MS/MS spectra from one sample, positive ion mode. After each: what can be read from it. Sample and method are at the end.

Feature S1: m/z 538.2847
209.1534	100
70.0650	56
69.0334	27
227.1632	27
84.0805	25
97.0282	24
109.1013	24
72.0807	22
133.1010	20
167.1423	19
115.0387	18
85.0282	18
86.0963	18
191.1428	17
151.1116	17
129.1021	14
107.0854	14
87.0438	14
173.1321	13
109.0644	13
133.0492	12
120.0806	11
Ion formula C24H44NO12+; adduct and structure open. Estimated probability 0.92. RT 3.9 min.
Peak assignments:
  69.0334 = C4H5O+
  85.0282 = C4H5O2+
  87.0438 = C4H7O2+
  97.0282 = C5H5O2+
  107.0854 = C8H11+
  109.0644 = C7H9O+
  109.1013 = C8H13+
  115.0387 = C5H7O3+
  133.0492 = C5H9O4+
  133.1010 = C10H13+
  151.1116 = C10H15O+
  167.1423 = C11H19O+
  173.1321 = C13H17+
  191.1428 = C13H19O+
  209.1534 = C13H21O2+
  227.1632 = C13H23O3+

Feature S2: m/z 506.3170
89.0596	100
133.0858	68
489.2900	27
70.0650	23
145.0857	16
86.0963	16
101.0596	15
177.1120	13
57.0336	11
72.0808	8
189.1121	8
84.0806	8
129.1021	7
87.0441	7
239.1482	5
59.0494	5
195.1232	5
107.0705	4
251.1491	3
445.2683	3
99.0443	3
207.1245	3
Ion formula C21H48NO12+; adduct and structure open. Estimated probability 1.00. RT 4.0 min.
Peak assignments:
  57.0336 = C3H5O+
  59.0494 = C3H7O+
  87.0441 = C4H7O2+
  89.0596 = C4H9O2+
  101.0596 = C5H9O2+
  133.0858 = C6H13O3+
  145.0857 = C7H13O3+
  177.1120 = C8H17O4+
  189.1121 = C9H17O4+
  195.1232 = C8H19O5+
  239.1482 = C10H23O6+
  489.2900 = C21H45O12+

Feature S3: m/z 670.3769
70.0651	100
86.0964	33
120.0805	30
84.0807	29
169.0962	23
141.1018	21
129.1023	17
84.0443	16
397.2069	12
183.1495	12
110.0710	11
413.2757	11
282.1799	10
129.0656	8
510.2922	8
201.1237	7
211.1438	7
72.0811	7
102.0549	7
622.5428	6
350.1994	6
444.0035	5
C30H52N7O10+; most likely C30H51N7O10 as [M+H]+. No structure assigned. Estimated probability 0.92. RT 4.3 min.
Peak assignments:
  70.0651 = C4H8N+
  72.0811 = C4H10N+
  84.0443 = C4H6NO+
  84.0807 = C5H10N+
  86.0964 = C5H12N+
  102.0549 = C4H8NO2+
  110.0710 = C5H8N3+
  120.0805 = C8H10N+
  129.0656 = C5H9N2O2+
  129.1023 = C6H13N2O+
  141.1018 = C7H13N2O+
  169.0962 = C8H13N2O2+
  183.1495 = C10H19N2O+
  201.1237 = C9H17N2O3+
  211.1438 = C11H19N2O2+
  413.2757 = C20H37N4O5+
  510.2922 = C24H40N5O7+

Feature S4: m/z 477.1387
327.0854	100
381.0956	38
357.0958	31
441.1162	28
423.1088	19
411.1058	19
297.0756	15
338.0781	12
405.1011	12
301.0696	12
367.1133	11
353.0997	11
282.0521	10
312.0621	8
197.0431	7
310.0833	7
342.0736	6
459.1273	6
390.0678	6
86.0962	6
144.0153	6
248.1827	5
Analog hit: Isoscoparin | COc1cc(-c2cc(=O)c3c(O)c(C4OC(CO)C(O)C(O)C4O)c(O)cc3o2)ccc1O | [M+H]+ | delta +14.0157 | +CH2. Formula C23H24O11, [M+H]+. Most simply one more CH2 (methylated form or homolog), position undetermined. The link is tentative. RT 4.3 min.
Peak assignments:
  297.0756 = C17H13O5+
  301.0696 = C16H13O6+
  327.0854 = C18H15O6+
  338.0781 = C19H14O6+•
  357.0958 = C19H17O7+
  381.0956 = C21H17O7+
  411.1058 = C22H19O8+
  441.1162 = C23H21O9+
  459.1273 = C23H23O10+

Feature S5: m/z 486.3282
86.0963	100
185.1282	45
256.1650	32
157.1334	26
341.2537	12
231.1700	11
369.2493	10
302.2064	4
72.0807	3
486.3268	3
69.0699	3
C23H44N5O6+; most likely C23H43N5O6 as [M+H]+. No structure assigned. Estimated probability 0.99. RT 4.3 min.
Peak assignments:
  86.0963 = C5H12N+
  157.1334 = C8H17N2O+
  185.1282 = C9H17N2O2+
  231.1700 = C11H23N2O3+
  256.1650 = C12H22N3O3+
  341.2537 = C17H33N4O3+
  369.2493 = C18H33N4O4+
  486.3268 = precursor

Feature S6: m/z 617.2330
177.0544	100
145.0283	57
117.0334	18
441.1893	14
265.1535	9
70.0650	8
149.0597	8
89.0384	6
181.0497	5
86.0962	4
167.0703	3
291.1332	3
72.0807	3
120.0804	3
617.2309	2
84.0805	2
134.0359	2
C30H37N2O12+; most likely C30H36N2O12 as [M+H]+. No structure assigned. Estimated probability 0.93. RT 4.3 min.
Possible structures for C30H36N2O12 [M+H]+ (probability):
  COc1cc(C=CC(=O)NCCCCNC(=O)C=Cc2ccc(OC3OC(C(=O)O)C(O)C(O)C3O)c(OC)c2)ccc1O (in silico) (15%)
  other (85%)
Peak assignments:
  70.0650 = C4H8N+
  86.0962 = C5H12N+
  89.0384 = C7H5+
  117.0334 = C8H5O+
  145.0283 = C9H5O2+
  149.0597 = C9H9O2+
  177.0544 = C10H9O3+
  181.0497 = C9H9O4+
  265.1535 = C14H21N2O3+
  441.1893 = C25H29O7+
  617.2309 = precursor

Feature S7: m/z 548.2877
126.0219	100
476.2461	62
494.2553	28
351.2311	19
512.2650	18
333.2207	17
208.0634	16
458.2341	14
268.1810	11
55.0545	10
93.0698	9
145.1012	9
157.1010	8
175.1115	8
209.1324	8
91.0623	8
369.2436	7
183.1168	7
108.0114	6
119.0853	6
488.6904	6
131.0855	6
C26H46NO9S+; most likely C26H45NO9S as [M+H]+. No structure assigned. Class: Steroids and steroid derivatives. Estimated probability 0.97. RT 4.5 min.
Possible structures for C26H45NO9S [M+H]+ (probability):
  CC(CCC(=O)NCCS(=O)(=O)O)C1C(O)C(O)C2C3CC(O)C4(O)CC(O)CCC4(C)C3CCC12C (in silico) (10%)
  CC(CCC(=O)NCCS(=O)(=O)O)C1CCC2C3C(O)C(O)C4CC(O)C(O)CC4(C)C3CC(O)C12C (in silico) (3%)
  other (87%)
Peak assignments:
  55.0545 = C4H7+
  93.0698 = C7H9+
  108.0114 = C2H6NO2S+
  119.0853 = C9H11+
  126.0219 = C2H8NO3S+
  131.0855 = C10H11+
  145.1012 = C11H13+
  157.1010 = C12H13+
  175.1115 = C12H15O+
  183.1168 = C14H15+
  208.0634 = C7H14NO4S+
  209.1324 = C16H17+
  268.1810 = C19H24O+•
  333.2207 = C24H29O+
  351.2311 = C24H31O2+
  458.2341 = C26H36NO4S+
  476.2461 = C26H38NO5S+
  494.2553 = C26H40NO6S+

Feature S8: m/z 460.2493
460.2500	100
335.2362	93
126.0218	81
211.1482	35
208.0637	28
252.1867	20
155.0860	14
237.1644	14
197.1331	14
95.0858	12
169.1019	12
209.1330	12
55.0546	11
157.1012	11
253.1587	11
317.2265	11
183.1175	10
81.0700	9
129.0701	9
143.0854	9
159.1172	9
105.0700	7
Best ion formula, uncertain: C26H38NO4S+. Estimated probability 0.53. RT 4.8 min.
Peak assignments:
  55.0546 = C4H7+
  81.0700 = C6H9+
  95.0858 = C7H11+
  105.0700 = C8H9+
  126.0218 = C2H8NO3S+
  129.0701 = C10H9+
  143.0854 = C11H11+
  155.0860 = C12H11+
  157.1012 = C12H13+
  159.1172 = C12H15+
  169.1019 = C13H13+
  183.1175 = C14H15+
  197.1331 = C15H17+
  208.0637 = C7H14NO4S+
  209.1330 = C16H17+
  211.1482 = C16H19+
  237.1644 = C18H21+
  252.1867 = C19H24+•
  253.1587 = C18H21O+
  317.2265 = C24H29+
  335.2362 = C24H31O+
  460.2500 = precursor

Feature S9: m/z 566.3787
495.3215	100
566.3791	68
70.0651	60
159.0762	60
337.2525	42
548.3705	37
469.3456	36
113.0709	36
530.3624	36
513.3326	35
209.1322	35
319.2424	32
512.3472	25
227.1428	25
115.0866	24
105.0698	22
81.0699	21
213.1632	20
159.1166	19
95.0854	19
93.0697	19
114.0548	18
Tentative: Citrulline-CA (C30H51N3O7, [M+H]+), C1CC(C(C)CCC(=O)NC(CCCNC(N)=O)C(=O)O)C2(C)C(O)CC3C(C(O)CC4CC(O)CCC43C)C12, or a close isomer. RT 5.4 min.
Peak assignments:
  81.0699 = C6H9+
  95.0854 = C7H11+
  113.0709 = C5H9N2O+
  114.0548 = C5H8NO2+
  115.0866 = C5H11N2O+
  159.0762 = C6H11N2O3+
  159.1166 = C12H15+
  209.1322 = C16H17+
  213.1632 = C16H21+
  227.1428 = C16H19O+
  495.3215 = C30H43N2O4+
  512.3472 = C30H46N3O4+
  513.3326 = C30H45N2O5+
  548.3705 = C30H50N3O6+
  566.3791 = precursor

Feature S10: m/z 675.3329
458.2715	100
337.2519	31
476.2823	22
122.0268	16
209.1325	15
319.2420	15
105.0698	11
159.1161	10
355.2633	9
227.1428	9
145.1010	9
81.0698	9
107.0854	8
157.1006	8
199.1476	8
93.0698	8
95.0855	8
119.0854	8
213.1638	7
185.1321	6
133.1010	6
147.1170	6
Ion formula C34H52NaO12+; adduct and structure open. Another ion of the same compound would help confirm this. Estimated probability 0.91. RT 5.6 min.
Peak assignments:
  81.0698 = C6H9+
  93.0698 = C7H9+
  95.0855 = C7H11+
  105.0698 = C8H9+
  107.0854 = C8H11+
  119.0854 = C9H11+
  133.1010 = C10H13+
  145.1010 = C11H13+
  147.1170 = C11H15+
  157.1006 = C12H13+
  159.1161 = C12H15+
  185.1321 = C14H17+
  199.1476 = C15H19+
  209.1325 = C16H17+
  213.1638 = C16H21+
  227.1428 = C16H19O+
  319.2420 = C24H31+
  337.2519 = C24H33O+
  355.2633 = C24H35O2+

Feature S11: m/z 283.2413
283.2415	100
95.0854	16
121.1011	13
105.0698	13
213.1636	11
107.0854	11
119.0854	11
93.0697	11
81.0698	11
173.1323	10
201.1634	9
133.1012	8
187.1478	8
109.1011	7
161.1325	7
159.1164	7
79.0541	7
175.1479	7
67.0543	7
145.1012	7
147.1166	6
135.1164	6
Ion formula C21H31+; adduct and structure open. Estimated probability 0.95. RT 5.6 min.
Possible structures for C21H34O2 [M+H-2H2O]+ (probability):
  C=CC1CCC2C3C(O)CC4CC(O)CCC4(C)C3CCC12C (16%)
  C=CC1CCC2C3CCC4CC(O)CCC4(C)C3CC(O)C12C (9%)
  other (75%)
Peak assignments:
  67.0543 = C5H7+
  79.0541 = C6H7+
  81.0698 = C6H9+
  93.0697 = C7H9+
  95.0854 = C7H11+
  105.0698 = C8H9+
  107.0854 = C8H11+
  109.1011 = C8H13+
  119.0854 = C9H11+
  121.1011 = C9H13+
  133.1012 = C10H13+
  135.1164 = C10H15+
  145.1012 = C11H13+
  147.1166 = C11H15+
  159.1164 = C12H15+
  161.1325 = C12H17+
  173.1323 = C13H17+
  175.1479 = C13H19+
  187.1478 = C14H19+
  201.1634 = C15H21+
  213.1636 = C16H21+
  283.2415 = precursor

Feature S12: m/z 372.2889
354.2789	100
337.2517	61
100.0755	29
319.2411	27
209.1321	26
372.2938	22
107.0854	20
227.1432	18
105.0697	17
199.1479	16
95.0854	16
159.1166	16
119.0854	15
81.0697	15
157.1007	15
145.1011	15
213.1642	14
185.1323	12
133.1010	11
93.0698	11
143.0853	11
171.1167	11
Ion formula C24H38NO2+; adduct and structure open. Class: Steroids and steroid derivatives. Estimated probability 1.00. RT 5.7 min.
Peak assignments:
  81.0697 = C6H9+
  93.0698 = C7H9+
  95.0854 = C7H11+
  100.0755 = C5H10NO+
  105.0697 = C8H9+
  107.0854 = C8H11+
  119.0854 = C9H11+
  133.1010 = C10H13+
  143.0853 = C11H11+
  145.1011 = C11H13+
  157.1007 = C12H13+
  159.1166 = C12H15+
  171.1167 = C13H15+
  185.1323 = C14H17+
  199.1479 = C15H19+
  213.1642 = C16H21+
  227.1432 = C16H19O+
  319.2411 = C24H31+
  337.2517 = C24H33O+
  354.2789 = C24H36NO+
  372.2938 = precursor

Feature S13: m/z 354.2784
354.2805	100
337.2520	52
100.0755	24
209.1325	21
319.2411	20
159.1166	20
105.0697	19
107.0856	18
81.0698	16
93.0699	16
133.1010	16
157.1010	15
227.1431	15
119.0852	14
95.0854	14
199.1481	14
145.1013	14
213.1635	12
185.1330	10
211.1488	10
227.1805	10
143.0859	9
Ion formula C24H36NO+; adduct and structure open. Class: Steroids and steroid derivatives. Estimated probability 0.92. Co-elutes with S12, which gives this ion as a fragment: possibly formed in the source. RT 5.7 min.
Peak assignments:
  81.0698 = C6H9+
  93.0699 = C7H9+
  95.0854 = C7H11+
  100.0755 = C5H10NO+
  105.0697 = C8H9+
  107.0856 = C8H11+
  119.0852 = C9H11+
  133.1010 = C10H13+
  143.0859 = C11H11+
  145.1013 = C11H13+
  157.1010 = C12H13+
  159.1166 = C12H15+
  185.1330 = C14H17+
  199.1481 = C15H19+
  209.1325 = C16H17+
  211.1488 = C16H19+
  213.1635 = C16H21+
  227.1431 = C16H19O+
  319.2411 = C24H31+
  337.2520 = C24H33O+
  354.2805 = precursor

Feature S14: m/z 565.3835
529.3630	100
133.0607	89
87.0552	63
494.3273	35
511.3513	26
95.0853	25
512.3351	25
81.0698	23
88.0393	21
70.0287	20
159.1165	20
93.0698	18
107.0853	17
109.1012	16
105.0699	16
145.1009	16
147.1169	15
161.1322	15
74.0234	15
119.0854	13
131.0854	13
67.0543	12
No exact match. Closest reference: Asn-aMCA, CC(CCC(=O)NC(CC(N)=O)C(=O)O)C1CCC2C3C(O)C(O)C4CC(O)CCC4(C)C3CCC12C ([M+H]+ 523.3378), shifted by +42.0470 (+C3H6). Ion C31H53N2O7+, neutral C31H52N2O7. The link is tentative. RT 5.7 min.
Peak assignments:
  81.0698 = C6H9+
  87.0552 = C3H7N2O+
  88.0393 = C3H6NO2+
  95.0853 = C7H11+
  105.0699 = C8H9+
  109.1012 = C8H13+
  119.0854 = C9H11+
  133.0607 = C4H9N2O3+
  145.1009 = C11H13+
  147.1169 = C11H15+
  159.1165 = C12H15+
  161.1322 = C12H17+
  494.3273 = C31H44NO4+
  511.3513 = C31H47N2O4+
  512.3351 = C31H46NO5+
  529.3630 = C31H49N2O5+

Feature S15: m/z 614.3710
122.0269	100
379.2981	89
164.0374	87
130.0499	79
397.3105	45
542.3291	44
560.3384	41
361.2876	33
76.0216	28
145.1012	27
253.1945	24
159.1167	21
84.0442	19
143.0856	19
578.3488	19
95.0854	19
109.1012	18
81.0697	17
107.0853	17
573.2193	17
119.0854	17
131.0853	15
C32H56NO8S+; most likely C32H55NO8S as [M+H]+. No structure assigned. Estimated probability 0.91. RT 5.8 min.
Peak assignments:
  76.0216 = C2H6NS+
  81.0697 = C6H9+
  84.0442 = C4H6NO+
  95.0854 = C7H11+
  107.0853 = C8H11+
  109.1012 = C8H13+
  119.0854 = C9H11+
  122.0269 = C3H8NO2S+
  130.0499 = C5H8NO3+
  131.0853 = C10H11+
  143.0856 = C11H11+
  145.1012 = C11H13+
  159.1167 = C12H15+
  164.0374 = C5H10NO3S+
  253.1945 = C19H25+
  397.3105 = C27H41O2+
  542.3291 = C32H48NO4S+
  560.3384 = C32H50NO5S+
  578.3488 = C32H52NO6S+

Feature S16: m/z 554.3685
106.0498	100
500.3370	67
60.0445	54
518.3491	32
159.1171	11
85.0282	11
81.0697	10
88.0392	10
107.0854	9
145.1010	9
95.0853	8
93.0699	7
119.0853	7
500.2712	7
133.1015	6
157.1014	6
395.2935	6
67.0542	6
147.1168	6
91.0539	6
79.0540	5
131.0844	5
C30H52NO8+; most likely C30H51NO8 as [M+H]+. No structure assigned. Class: Steroids and steroid derivatives. Estimated probability 0.96. RT 5.9 min.
Peak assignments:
  60.0445 = C2H6NO+
  67.0542 = C5H7+
  79.0540 = C6H7+
  81.0697 = C6H9+
  85.0282 = C4H5O2+
  88.0392 = C3H6NO2+
  91.0539 = C7H7+
  93.0699 = C7H9+
  95.0853 = C7H11+
  106.0498 = C3H8NO3+
  107.0854 = C8H11+
  119.0853 = C9H11+
  133.1015 = C10H13+
  145.1010 = C11H13+
  147.1168 = C11H15+
  157.1014 = C12H13+
  159.1171 = C12H15+
  395.2935 = C27H39O2+
  500.3370 = C30H46NO5+
  518.3491 = C30H48NO6+

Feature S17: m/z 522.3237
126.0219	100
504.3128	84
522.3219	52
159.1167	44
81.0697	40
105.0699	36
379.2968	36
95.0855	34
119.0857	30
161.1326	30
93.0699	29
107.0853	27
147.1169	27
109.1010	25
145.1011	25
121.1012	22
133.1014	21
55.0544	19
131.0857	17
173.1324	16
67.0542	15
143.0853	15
Level 3: related to the [M+H-2H2O]+ ion of (((3a,4b,7a)-3,4,7-trihydroxy-24-oxocholan-24-yl)amino)ethanesulfonic acid, CC(CCC(=O)NCCS(=O)(=O)O)C1CCC2C3C(O)CC4C(O)C(O)CCC4(C)C3CCC12C, with +C3H6 (+42.0470 Da). That gives C29H48NO5S+. Treat the relationship as a lead only. RT 5.9 min.
Peak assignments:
  55.0544 = C4H7+
  67.0542 = C5H7+
  81.0697 = C6H9+
  93.0699 = C7H9+
  95.0855 = C7H11+
  105.0699 = C8H9+
  107.0853 = C8H11+
  109.1010 = C8H13+
  119.0857 = C9H11+
  121.1012 = C9H13+
  126.0219 = C2H8NO3S+
  131.0857 = C10H11+
  133.1014 = C10H13+
  143.0853 = C11H11+
  145.1011 = C11H13+
  147.1169 = C11H15+
  159.1167 = C12H15+
  161.1326 = C12H17+
  173.1324 = C13H17+
  522.3219 = precursor

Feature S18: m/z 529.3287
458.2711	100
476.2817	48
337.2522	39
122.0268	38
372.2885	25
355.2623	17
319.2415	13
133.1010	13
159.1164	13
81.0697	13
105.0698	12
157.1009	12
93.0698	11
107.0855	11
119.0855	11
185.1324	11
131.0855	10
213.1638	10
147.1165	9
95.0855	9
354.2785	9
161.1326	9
Tentative: Cys-CA (C27H45NO6S, [M+NH4]+), CC(CCC(=O)NC(CS)C(=O)O)C1CCC2C3C(O)CC4CC(O)CCC4(C)C3CC(O)C12C, or a close isomer. RT 6.2 min.
Peak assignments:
  107.0855 = C8H11+
  119.0855 = C9H11+
  122.0268 = C3H8NO2S+
  157.1009 = C12H13+
  159.1164 = C12H15+
  185.1324 = C14H17+
  213.1638 = C16H21+
  458.2711 = C27H40NO3S+
  476.2817 = C27H42NO4S+

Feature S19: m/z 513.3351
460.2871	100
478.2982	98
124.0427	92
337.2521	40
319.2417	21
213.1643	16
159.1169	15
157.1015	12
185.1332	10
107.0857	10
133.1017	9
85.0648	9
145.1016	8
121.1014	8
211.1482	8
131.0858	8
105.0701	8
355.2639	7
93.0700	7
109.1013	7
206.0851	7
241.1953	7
Best ion formula, uncertain: C27H49N2O5S+. Class: Steroids and steroid derivatives. Estimated probability 0.69. RT 6.3 min.
Possible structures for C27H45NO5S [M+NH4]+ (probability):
  CC(CCC(=O)NCCS(C)(=O)=O)C1CCC2C3C(O)CC4CC(=O)CCC4(C)C3CCC12C (in silico) (11%)
  other (89%)
Peak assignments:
  85.0648 = C5H9O+
  93.0700 = C7H9+
  105.0701 = C8H9+
  107.0857 = C8H11+
  109.1013 = C8H13+
  121.1014 = C9H13+
  124.0427 = C3H10NO2S+
  131.0858 = C10H11+
  133.1017 = C10H13+
  145.1016 = C11H13+
  157.1015 = C12H13+
  159.1169 = C12H15+
  185.1332 = C14H17+
  206.0851 = C8H16NO3S+
  211.1482 = C16H19+
  213.1643 = C16H21+
  241.1953 = C18H25+
  355.2639 = C24H35O2+
  460.2871 = C27H42NO3S+
  478.2982 = C27H44NO4S+

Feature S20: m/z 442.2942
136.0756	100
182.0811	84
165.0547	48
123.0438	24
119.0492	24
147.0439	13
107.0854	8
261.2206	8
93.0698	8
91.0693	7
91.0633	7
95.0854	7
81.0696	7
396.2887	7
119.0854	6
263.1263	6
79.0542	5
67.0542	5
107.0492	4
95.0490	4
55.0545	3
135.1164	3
C27H39NO4, [M+H]+: FA 18:3 amide of tyrosine or an isomer (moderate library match). Belongs to N-acyl amide. RT 7.7 min.
Peak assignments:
  79.0542 = C6H7+
  81.0696 = C6H9+
  93.0698 = C7H9+
  95.0490 = C6H7O+
  95.0854 = C7H11+
  107.0492 = C7H7O+
  107.0854 = C8H11+
  119.0492 = C8H7O+
  119.0854 = C9H11+
  123.0438 = C7H7O2+
  135.1164 = C10H15+
  136.0756 = C8H10NO+
  147.0439 = C9H7O2+
  165.0547 = C9H9O3+
  182.0811 = C9H12NO3+
  261.2206 = C18H29O+
  396.2887 = C26H38NO2+

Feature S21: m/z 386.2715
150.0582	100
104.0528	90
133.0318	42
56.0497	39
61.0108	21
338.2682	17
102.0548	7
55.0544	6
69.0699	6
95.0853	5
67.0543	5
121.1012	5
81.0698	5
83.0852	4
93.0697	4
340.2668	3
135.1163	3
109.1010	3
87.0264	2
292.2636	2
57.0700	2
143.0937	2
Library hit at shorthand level: FA 16:1 amide of methionine | C21H39NO3S | [M+H]+. Class: N-acyl amide. RT 8.3 min.
Peak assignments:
  55.0544 = C4H7+
  56.0497 = C3H6N+
  57.0700 = C4H9+
  61.0108 = C2H5S+
  67.0543 = C5H7+
  69.0699 = C5H9+
  81.0698 = C6H9+
  83.0852 = C6H11+
  87.0264 = C4H7S+
  93.0697 = C7H9+
  95.0853 = C7H11+
  102.0548 = C4H8NO2+
  104.0528 = C4H10NS+
  109.1010 = C8H13+
  121.1012 = C9H13+
  133.0318 = C5H9O2S+
  135.1163 = C10H15+
  150.0582 = C5H12NO2S+
  292.2636 = C19H34NO+
  338.2682 = C20H36NO3+
  340.2668 = C20H38NOS+

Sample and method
Species: Mus musculus
Acquired on: Q Exactive
Run details: extract: 70% methanol; material: ileum
Project: BAAT knockout mouse metabolome
